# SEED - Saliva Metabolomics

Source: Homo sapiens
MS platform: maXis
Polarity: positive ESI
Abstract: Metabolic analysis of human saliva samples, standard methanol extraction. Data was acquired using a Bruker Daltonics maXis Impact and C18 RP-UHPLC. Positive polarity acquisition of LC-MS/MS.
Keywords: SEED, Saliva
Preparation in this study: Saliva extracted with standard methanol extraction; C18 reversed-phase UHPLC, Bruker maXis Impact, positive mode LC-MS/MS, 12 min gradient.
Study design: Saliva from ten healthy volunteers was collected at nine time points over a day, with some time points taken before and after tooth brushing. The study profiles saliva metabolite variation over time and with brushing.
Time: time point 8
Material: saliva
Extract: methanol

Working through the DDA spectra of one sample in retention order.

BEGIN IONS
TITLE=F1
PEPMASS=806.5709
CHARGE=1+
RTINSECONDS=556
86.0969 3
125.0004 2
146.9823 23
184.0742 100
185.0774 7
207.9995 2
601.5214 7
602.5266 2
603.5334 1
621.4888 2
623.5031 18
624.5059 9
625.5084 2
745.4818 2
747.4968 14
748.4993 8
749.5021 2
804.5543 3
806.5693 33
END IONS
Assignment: Ion C46H81NO8P+, likely [M+H]+ of C46H80NO8P; structure open. Likely class: Glycerophospholipids. (p = 0.95).
Annotated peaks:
m/z 806.5693 C46H81NO8P+ (precursor)
m/z 748.4993 C42H71NO8P+ (C4H10 lost)
m/z 747.4968 C43H72O8P+ (C3H9N lost)
m/z 601.5214 C39H69O4+

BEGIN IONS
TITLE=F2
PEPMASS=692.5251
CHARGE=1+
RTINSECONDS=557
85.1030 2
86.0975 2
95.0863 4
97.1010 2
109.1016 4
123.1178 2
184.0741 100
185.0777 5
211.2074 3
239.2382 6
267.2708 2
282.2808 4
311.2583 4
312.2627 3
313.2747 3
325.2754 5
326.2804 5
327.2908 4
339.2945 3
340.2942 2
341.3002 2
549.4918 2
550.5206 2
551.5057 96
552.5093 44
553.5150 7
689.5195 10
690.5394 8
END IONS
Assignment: Composition C37H75NO8P+; not identified further. Likely class: Glycerophospholipids. (p = 1.00).
Annotated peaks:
m/z 551.5057 C35H67O4+
m/z 325.2754 C20H37O3+
m/z 282.2808 C18H36NO+
m/z 239.2382 C16H31O+
m/z 184.0741 C5H15NO4P+
m/z 109.1016 C8H13+

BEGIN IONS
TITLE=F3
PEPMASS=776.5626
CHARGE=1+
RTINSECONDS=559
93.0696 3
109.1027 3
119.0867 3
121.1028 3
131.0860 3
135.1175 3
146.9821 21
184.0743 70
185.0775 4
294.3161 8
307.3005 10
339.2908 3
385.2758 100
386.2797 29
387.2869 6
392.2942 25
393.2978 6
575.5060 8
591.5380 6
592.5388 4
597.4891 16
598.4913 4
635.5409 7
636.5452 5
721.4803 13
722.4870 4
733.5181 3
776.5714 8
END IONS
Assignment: Composition C45H79NO7P+; not identified further. Likely class: Glycerophospholipids. (p = 1.00).
Annotated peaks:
m/z 591.5380 C38H71O4+
m/z 575.5060 C37H67O4+
m/z 307.3005 C21H39O+
m/z 294.3161 C20H40N+

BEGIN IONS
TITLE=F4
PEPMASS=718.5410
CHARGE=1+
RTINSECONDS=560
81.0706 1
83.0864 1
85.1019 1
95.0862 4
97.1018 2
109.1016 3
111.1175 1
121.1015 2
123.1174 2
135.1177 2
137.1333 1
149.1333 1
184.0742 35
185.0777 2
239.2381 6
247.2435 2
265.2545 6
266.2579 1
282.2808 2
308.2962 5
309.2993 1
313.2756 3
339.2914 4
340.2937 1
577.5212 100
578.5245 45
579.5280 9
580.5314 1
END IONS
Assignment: Composition C39H77NO8P+; not identified further. Likely class: Glycerophospholipids. (p = 1.00).
Annotated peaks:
m/z 577.5212 C37H69O4+
m/z 308.2962 C20H38NO+
m/z 265.2545 C18H33O+
m/z 239.2381 C16H31O+
m/z 184.0742 C5H15NO4P+

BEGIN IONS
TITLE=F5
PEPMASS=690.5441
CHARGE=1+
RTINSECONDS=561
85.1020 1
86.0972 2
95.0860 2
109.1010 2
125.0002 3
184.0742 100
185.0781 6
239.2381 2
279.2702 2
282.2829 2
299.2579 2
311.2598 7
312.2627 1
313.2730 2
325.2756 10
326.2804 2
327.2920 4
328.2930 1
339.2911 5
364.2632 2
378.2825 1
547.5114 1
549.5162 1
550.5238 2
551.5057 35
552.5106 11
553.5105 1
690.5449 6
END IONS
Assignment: [M+H]+ of PC O-30:1, C38H76NO7P (rule-based lipid annotation). Only the total of carbons and double bonds is known.
Annotated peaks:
m/z 690.5449 C38H77NO7P+ (precursor)
m/z 551.5057 C35H67O4+
m/z 339.2911 C21H39O3+
m/z 327.2920 C20H39O3+
m/z 325.2756 C20H37O3+
m/z 311.2598 C19H35O3+
m/z 184.0742 C5H15NO4P+

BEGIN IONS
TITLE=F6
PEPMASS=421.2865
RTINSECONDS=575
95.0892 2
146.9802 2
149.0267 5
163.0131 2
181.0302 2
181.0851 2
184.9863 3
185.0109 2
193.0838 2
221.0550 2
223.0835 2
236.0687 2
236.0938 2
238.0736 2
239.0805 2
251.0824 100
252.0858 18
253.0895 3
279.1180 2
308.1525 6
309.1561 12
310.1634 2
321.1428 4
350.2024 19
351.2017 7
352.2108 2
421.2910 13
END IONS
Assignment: No annotation.

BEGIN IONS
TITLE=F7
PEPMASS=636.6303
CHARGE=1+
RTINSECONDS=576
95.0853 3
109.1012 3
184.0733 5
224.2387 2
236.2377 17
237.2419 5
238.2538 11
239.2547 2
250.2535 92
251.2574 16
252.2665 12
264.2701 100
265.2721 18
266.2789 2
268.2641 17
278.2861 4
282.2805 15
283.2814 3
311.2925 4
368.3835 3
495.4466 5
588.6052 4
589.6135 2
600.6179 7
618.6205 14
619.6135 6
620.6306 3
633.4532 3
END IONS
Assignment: Cer 41:1;O2, C41H81NO3, [M+H]+; ceramide by its class-specific fragments.
Annotated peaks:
m/z 618.6205 C41H80NO2+ (H2O lost)
m/z 311.2925 C20H39O2+
m/z 282.2805 C18H36NO+
m/z 278.2861 C19H36N+
m/z 268.2641 C17H34NO+
m/z 264.2701 C18H34N+
m/z 250.2535 C17H32N+
m/z 238.2538 C16H32N+
m/z 236.2377 C16H30N+

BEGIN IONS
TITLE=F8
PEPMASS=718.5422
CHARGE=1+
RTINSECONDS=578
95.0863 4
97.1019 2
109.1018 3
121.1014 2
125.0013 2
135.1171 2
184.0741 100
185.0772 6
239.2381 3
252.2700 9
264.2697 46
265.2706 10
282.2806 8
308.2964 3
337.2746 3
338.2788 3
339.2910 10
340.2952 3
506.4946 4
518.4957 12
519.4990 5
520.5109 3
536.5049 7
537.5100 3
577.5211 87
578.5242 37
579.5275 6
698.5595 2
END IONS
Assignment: Composition C39H77NO8P+; not identified further. Likely class: Glycerophospholipids. (p = 1.00).
Annotated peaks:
m/z 577.5211 C37H69O4+
m/z 536.5049 C34H66NO3+
m/z 518.4957 C34H64NO2+
m/z 339.2910 C21H39O3+
m/z 282.2806 C18H36NO+
m/z 264.2697 C18H34N+
m/z 252.2700 C17H34N+
m/z 184.0741 C5H15NO4P+
m/z 95.0863 C7H11+

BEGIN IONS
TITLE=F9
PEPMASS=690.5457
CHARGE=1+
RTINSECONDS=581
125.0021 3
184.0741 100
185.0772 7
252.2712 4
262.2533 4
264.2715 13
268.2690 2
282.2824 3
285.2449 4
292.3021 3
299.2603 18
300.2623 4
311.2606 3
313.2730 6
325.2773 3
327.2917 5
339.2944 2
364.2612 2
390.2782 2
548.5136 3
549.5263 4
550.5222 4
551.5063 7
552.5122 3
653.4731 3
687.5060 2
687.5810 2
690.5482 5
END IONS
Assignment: Level 3: PC O-30:1 | C38H76NO7P | [M+H]+. Sum composition; the individual chains are not resolved.
Annotated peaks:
m/z 690.5482 C38H77NO7P+ (precursor)
m/z 551.5063 C35H67O4+
m/z 550.5222 C35H68NO3+
m/z 327.2917 C20H39O3+
m/z 313.2730 C19H37O3+
m/z 299.2603 C18H35O3+
m/z 264.2715 C18H34N+
m/z 252.2712 C17H34N+
m/z 184.0741 C5H15NO4P+

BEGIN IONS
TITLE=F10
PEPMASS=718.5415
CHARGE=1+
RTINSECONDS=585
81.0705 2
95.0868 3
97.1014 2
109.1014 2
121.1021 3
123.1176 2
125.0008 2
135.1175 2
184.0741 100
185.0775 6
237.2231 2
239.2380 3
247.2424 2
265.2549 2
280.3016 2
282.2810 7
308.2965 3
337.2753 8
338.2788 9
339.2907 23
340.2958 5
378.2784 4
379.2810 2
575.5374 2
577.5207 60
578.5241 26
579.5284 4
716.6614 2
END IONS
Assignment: Composition C39H77NO8P+; not identified further. Likely class: Glycerophospholipids. (p = 1.00).
Annotated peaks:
m/z 577.5207 C37H69O4+
m/z 339.2907 C21H39O3+
m/z 337.2753 C21H37O3+
m/z 282.2810 C18H36NO+
m/z 184.0741 C5H15NO4P+

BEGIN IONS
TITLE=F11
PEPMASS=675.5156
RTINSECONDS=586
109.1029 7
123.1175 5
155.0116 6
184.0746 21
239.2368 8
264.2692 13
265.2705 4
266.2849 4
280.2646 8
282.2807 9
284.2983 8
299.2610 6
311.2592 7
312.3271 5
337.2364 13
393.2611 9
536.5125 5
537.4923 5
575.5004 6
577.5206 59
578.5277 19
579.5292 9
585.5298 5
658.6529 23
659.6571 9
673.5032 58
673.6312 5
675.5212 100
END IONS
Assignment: Not annotated.

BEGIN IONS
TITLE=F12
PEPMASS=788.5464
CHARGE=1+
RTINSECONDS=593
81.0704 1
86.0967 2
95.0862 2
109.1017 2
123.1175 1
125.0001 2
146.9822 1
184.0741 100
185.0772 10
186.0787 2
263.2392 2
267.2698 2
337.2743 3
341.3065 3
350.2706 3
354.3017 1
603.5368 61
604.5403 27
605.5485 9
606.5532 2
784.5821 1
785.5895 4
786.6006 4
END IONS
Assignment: [M+H]+ of PS 36:2, C42H78NO10P (rule-based lipid annotation). Sum composition; the individual chains are not resolved.
Annotated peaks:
m/z 603.5368 C39H71O4+
